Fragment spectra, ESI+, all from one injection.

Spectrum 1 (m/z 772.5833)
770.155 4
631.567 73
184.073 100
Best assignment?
Composition C43H83NO8P+; not identified further. Likely class: Glycerophospholipids. Estimated probability 0.98. Observed at 7.4 min.
Fragment ions: 184.073 C5H15NO4P+; 631.567 C41H75O4+ (C2H8NO4P lost)

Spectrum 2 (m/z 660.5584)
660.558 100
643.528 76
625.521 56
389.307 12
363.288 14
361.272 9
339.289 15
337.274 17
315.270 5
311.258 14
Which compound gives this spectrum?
[M+NH4]+ of DG 38:5, C41H70O5 (rule-based lipid annotation). Sum composition; the individual chains are not resolved. Observed at 7.6 min.
Fragment ions: 311.258 C19H35O3+; 315.270 C22H35O+; 337.274 C21H37O3+; 339.289 C21H39O3+; 361.272 C23H37O3+; 363.288 C23H39O3+; 389.307 C25H41O3+; 625.521 C41H69O4+ (H2O + NH3 lost); 643.528 C41H71O5+ (NH3 lost); 660.558 C41H74NO5+ precursor

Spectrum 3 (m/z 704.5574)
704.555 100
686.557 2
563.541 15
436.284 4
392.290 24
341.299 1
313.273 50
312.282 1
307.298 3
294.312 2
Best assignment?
Ion C39H79NO7P+, likely [M+H]+ of C39H78NO7P; structure open. Likely class: Glycerophospholipids. Estimated probability 1.00. Observed at 7.6 min.
Fragment ions: 307.298 C21H39O+; 313.273 C19H37O3+; 392.290 C20H43NO4P+; 563.541 C37H71O3+ (C2H8NO4P lost); 704.555 C39H79NO7P+ precursor

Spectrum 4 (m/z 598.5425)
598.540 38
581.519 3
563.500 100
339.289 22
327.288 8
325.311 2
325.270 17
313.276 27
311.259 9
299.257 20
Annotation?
Composition C36H72NO5+; not identified further. Likely class: Glycerolipids. Estimated probability 1.00. Observed at 7.8 min.
Fragment ions: 299.257 C18H35O3+; 311.259 C19H35O3+; 313.276 C22H35N+•; 327.288 C20H39O3+; 339.289 C21H39O3+; 563.500 C36H67O4+ (H2O + NH3 lost); 598.540 C36H72NO5+ precursor

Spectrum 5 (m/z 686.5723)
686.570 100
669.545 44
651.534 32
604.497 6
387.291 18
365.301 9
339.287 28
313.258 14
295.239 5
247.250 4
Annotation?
diacylglycerol; DG 18:1_22:5; C43H72O5; [M+NH4]+. Observed at 7.8 min.
Fragment ions: 339.287 C21H39O3+; 387.291 C25H39O3+; 651.534 C43H71O4+ (H2O + NH3 lost); 669.545 C43H73O5+ (NH3 lost); 686.570 C43H76NO5+ precursor

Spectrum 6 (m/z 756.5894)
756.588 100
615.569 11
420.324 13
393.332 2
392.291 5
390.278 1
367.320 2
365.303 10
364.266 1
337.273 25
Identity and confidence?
Ion C43H83NO7P+, likely [M+H]+ of C43H82NO7P; structure open. Likely class: Glycerophospholipids. Estimated probability 0.99. Observed at 7.8 min.
Fragment ions: 337.273 C21H37O3+; 365.303 C23H41O3+; 367.320 C23H43O3+; 392.291 C20H43NO4P+; 420.324 C22H47NO4P+; 615.569 C41H75O3+ (C2H8NO4P lost); 756.588 C43H83NO7P+ precursor

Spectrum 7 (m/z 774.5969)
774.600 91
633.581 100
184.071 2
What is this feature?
Level 3: PE 38:1 | C43H84NO8P | [M+H]+. Only the total of carbons and double bonds is known. Observed at 7.9 min.
Fragment ions: 633.581 C41H77O4+ (C2H8NO4P lost); 774.600 C43H85NO8P+ precursor

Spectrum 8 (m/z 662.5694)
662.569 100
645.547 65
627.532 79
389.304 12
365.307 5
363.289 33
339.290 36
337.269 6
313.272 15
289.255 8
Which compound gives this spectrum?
Lipid: DG 38:4 (C41H72O5, [M+NH4]+). Only the total of carbons and double bonds is known. Observed at 7.9 min.
Fragment ions: 313.272 C19H37O3+; 339.290 C21H39O3+; 363.289 C23H39O3+; 389.304 C25H41O3+; 627.532 C41H71O4+ (H2O + NH3 lost); 645.547 C41H73O5+ (NH3 lost); 662.569 C41H76NO5+ precursor

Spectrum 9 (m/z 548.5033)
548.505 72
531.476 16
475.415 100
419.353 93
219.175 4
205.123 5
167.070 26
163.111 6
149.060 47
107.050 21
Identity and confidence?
Composition C35H66NO3+; not identified further. Likely class: Fatty Acyls. Estimated probability 1.00. Observed at 8.2 min.
Fragment ions: 107.050 C7H7O+; 149.060 C9H9O2+; 163.111 C11H15O+; 167.070 C9H11O3+; 205.123 C13H17O2+; 419.353 C27H47O3+ (C8H19N lost); 475.415 C31H55O3+ (C4H11N lost); 531.476 C35H63O3+ (NH3 lost); 548.505 C35H66NO3+ precursor

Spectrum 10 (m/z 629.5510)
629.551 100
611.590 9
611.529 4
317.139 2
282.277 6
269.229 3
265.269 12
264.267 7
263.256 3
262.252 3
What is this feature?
Not annotated. Observed at 8.2 min.

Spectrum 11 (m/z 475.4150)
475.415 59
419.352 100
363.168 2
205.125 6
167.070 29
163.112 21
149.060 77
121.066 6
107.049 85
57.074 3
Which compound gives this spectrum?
Composition C31H55O3+; not identified further. Likely class: Fatty Acyls. Estimated probability 1.00. Observed at 8.2 min.
Fragment ions: 107.049 C7H7O+; 149.060 C9H9O2+; 163.112 C11H15O+; 167.070 C9H11O3+; 419.352 C27H47O3+ (C4H8 lost); 475.415 C31H55O3+ precursor

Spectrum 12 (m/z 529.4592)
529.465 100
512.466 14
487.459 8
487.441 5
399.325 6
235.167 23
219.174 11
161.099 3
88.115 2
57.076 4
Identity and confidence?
Unknown. Observed at 8.3 min.

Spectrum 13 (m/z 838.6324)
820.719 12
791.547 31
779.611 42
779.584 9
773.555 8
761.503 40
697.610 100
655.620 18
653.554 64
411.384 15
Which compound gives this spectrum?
Level 3: PE 43:4 | C48H88NO8P | [M+H]+. Observed at 8.3 min.
Fragment ions: 411.384 C26H51O3+; 655.620 C41H83O5+ (C7H6NO3P lost); 697.610 C46H81O4+ (C2H8NO4P lost)

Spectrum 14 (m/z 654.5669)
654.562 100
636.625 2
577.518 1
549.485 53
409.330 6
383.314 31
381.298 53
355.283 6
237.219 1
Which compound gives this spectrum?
Ion C39H76NO6+, likely [M+NH4]+ of C39H72O6; structure open. Likely class: Glycerolipids. Estimated probability 0.99. Observed at 8.5 min.
Fragment ions: 355.283 C21H39O4+; 381.298 C23H41O4+; 383.314 C23H43O4+; 409.330 C25H45O4+; 549.485 C35H65O4+ (C4H11NO2 lost); 654.562 C39H76NO6+ precursor

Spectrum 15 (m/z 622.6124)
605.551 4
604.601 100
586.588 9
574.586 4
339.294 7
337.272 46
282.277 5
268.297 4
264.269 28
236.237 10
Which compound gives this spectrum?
Ion C40H80NO3+, likely [M+H]+ of C40H79NO3; structure open. Likely class: Sphingolipids. Estimated probability 0.96. Observed at 8.5 min.
Fragment ions: 236.237 C16H30N+; 264.269 C18H34N+; 337.272 C21H37O3+; 586.588 C40H76NO+ (2 H2O lost); 604.601 C40H78NO2+ (H2O lost)

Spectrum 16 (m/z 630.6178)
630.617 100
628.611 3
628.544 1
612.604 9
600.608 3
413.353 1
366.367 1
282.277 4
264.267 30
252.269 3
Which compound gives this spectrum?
Composition C42H80NO2+; not identified further. Likely class: Sphingolipids. Estimated probability 1.00. Observed at 8.5 min.
Fragment ions: 252.269 C17H34N+; 264.267 C18H34N+; 282.277 C18H36NO+; 600.608 C41H78NO+ (CH2O lost); 612.604 C42H78NO+ (H2O lost); 630.617 C42H80NO2+ precursor

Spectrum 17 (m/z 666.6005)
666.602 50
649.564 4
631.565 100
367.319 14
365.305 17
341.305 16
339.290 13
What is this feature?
Ion C41H80NO5+, likely [M+NH4]+ of C41H76O5; structure open. Likely class: Glycerolipids. Estimated probability 0.99. Observed at 8.6 min.
Fragment ions: 339.290 C21H39O3+; 341.305 C21H41O3+; 365.305 C23H41O3+; 367.319 C23H43O3+; 631.565 C41H75O4+ (H2O + NH3 lost); 666.602 C41H80NO5+ precursor

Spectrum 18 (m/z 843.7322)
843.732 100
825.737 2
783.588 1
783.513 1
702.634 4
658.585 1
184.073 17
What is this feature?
[M+H]+ of SM 44:1;O2, C49H99N2O6P (rule-based lipid annotation). Observed at 8.7 min.
Fragment ions: 184.073 C5H15NO4P+; 843.732 C49H100N2O6P+ precursor

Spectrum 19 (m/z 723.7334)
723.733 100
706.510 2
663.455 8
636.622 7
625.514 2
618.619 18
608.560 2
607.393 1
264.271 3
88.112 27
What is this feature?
Unknown. Observed at 8.7 min.

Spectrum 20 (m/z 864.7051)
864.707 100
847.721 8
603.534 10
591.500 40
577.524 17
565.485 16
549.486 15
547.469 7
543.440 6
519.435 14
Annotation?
Composition C55H94NO6+; not identified further. Likely class: Glycerolipids. Estimated probability 0.95. Observed at 9.6 min.
Fragment ions: 543.440 C35H59O4+; 547.469 C35H63O4+; 549.486 C35H65O4+; 565.485 C38H63NO2+•; 577.524 C40H67NO+•; 603.534 C39H71O4+; 864.707 C55H94NO6+ precursor

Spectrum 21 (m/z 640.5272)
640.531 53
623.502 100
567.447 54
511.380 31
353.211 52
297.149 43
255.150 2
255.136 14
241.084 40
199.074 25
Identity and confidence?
Ion C41H70NO4+, likely [M+NH4]+ of C41H66O4; structure open. Estimated probability 0.96. Observed at 9.7 min.
Fragment ions: 199.074 C13H11O2+; 241.084 C15H13O3+; 297.149 C19H21O3+; 511.380 C33H51O4+ (C8H19N lost); 623.502 C41H67O4+ (NH3 lost); 640.531 C41H70NO4+ precursor

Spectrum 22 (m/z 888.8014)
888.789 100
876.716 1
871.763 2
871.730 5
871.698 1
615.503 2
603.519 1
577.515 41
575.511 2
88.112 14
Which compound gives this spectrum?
Composition C56H106NO6+; not identified further. Estimated probability 0.91. Observed at 10.0 min.
Fragment ions: 577.515 C37H69O4+

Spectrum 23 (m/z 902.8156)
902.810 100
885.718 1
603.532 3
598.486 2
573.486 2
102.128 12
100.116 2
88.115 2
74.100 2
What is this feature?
Composition C57H108NO6+; not identified further. Likely class: Glycerolipids. Estimated probability 1.00. Observed at 10.0 min.
Fragment ions: 573.486 C37H65O4+; 603.532 C39H71O4+; 902.810 C57H108NO6+ precursor

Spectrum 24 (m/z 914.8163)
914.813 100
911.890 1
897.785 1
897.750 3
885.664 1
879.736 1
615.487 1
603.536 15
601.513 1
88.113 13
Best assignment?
Composition C58H108NO6+; not identified further. Likely class: Glycerolipids. Estimated probability 0.99. Observed at 10.0 min.
Fragment ions: 603.536 C39H71O4+; 914.813 C58H108NO6+ precursor

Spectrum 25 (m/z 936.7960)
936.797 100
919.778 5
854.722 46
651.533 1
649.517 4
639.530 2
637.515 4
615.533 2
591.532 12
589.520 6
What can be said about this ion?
Composition C60H106NO6+; not identified further. Likely class: Glycerolipids. Estimated probability 0.99. Observed at 10.4 min.
Fragment ions: 589.520 C38H69O4+; 591.532 C38H71O4+; 615.533 C40H71O4+; 637.515 C42H69O4+; 639.530 C42H71O4+; 649.517 C43H69O4+; 854.722 C54H96NO6+ (C6H10 lost); 919.778 C60H103O6+ (NH3 lost); 936.797 C60H106NO6+ precursor

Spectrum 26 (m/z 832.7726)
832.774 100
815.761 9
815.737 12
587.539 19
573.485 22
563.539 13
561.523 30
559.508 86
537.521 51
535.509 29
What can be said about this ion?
Tentative composition C53H102NO5+. Observed at 10.6 min.
Fragment ions: 535.509 C35H67O3+; 537.521 C35H69O3+; 559.508 C37H67O3+; 561.523 C37H69O3+; 563.539 C37H71O3+; 587.539 C39H71O3+; 832.774 C53H102NO5+ precursor

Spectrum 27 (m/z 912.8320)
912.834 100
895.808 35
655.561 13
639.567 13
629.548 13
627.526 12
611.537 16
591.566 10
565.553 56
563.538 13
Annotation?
Ion C59H110NO5+, likely [M+NH4]+ of C59H106O5; structure open. Likely class: Glycerolipids. Estimated probability 0.99. Observed at 11.0 min.
Fragment ions: 563.538 C37H71O3+; 565.553 C37H73O3+; 611.537 C41H71O3+; 629.548 C41H73O4+; 639.567 C43H75O3+; 655.561 C43H75O4+; 895.808 C59H107O5+ (NH3 lost); 912.834 C59H110NO5+ precursor

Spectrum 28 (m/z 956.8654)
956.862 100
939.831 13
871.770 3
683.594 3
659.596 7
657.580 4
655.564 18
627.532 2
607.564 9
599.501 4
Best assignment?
triacylglycerol; TG 58:4; C61H110O6; [M+NH4]+. Sum composition; the individual chains are not resolved. Observed at 11.0 min.
Fragment ions: 599.501 C39H67O4+; 607.564 C39H75O4+; 627.532 C41H71O4+; 655.564 C43H75O4+; 657.580 C43H77O4+; 659.596 C43H79O4+; 683.594 C45H79O4+; 871.770 C56H103O6+ (C5H11N lost); 939.831 C61H111O6+ (NH3 lost); 956.862 C61H114NO6+ precursor

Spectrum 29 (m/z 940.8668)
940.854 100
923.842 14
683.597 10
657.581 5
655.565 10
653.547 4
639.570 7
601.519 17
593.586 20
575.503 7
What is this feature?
Ion C61H114NO5+, likely [M+NH4]+ of C61H110O5; structure open. Likely class: Glycerolipids. Estimated probability 0.99. Observed at 11.2 min.
Fragment ions: 575.503 C37H67O4+; 593.586 C39H77O3+; 601.519 C39H69O4+; 639.570 C43H75O3+; 655.565 C43H75O4+; 657.581 C43H77O4+; 683.597 C45H79O4+; 923.842 C61H111O5+ (NH3 lost)

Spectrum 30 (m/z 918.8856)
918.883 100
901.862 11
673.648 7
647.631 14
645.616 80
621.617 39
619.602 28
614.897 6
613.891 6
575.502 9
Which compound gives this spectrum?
Ion C59H116NO5+, likely [M+NH4]+ of C59H112O5; structure open. Likely class: Glycerolipids. Estimated probability 0.96. Observed at 11.6 min.
Fragment ions: 619.602 C41H79O3+; 621.617 C41H81O3+; 645.616 C43H81O3+; 647.631 C43H83O3+; 673.648 C45H85O3+; 901.862 C59H113O5+ (NH3 lost); 918.883 C59H116NO5+ precursor

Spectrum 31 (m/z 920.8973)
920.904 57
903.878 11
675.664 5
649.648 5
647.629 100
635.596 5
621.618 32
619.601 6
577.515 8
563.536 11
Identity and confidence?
Tentative composition C59H118NO5+. Observed at 11.8 min.
Fragment ions: 563.536 C37H71O3+; 619.601 C41H79O3+; 621.618 C41H81O3+; 635.596 C41H79O4+; 647.629 C43H83O3+; 649.648 C43H85O3+; 675.664 C45H87O3+; 903.878 C59H115O5+ (NH3 lost); 920.904 C59H118NO5+ precursor

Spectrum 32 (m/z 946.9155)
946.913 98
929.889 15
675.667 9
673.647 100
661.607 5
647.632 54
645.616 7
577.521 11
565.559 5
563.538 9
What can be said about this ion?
Level 3: C61H116O5 | [M+NH4]+ | TG O-58:2 or isomer. Sum composition; the individual chains are not resolved. (ether triacylglycerol). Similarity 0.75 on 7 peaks. Observed at 11.8 min.
Fragment ions: 563.538 C37H71O3+; 577.521 C37H69O4+; 645.616 C43H81O3+; 673.647 C45H85O3+; 946.913 C61H120NO5+ precursor

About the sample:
Sample origin: Homo sapiens
Study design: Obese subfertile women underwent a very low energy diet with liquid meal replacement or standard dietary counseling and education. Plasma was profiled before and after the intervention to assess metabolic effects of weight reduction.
Sample: material: plasma
Data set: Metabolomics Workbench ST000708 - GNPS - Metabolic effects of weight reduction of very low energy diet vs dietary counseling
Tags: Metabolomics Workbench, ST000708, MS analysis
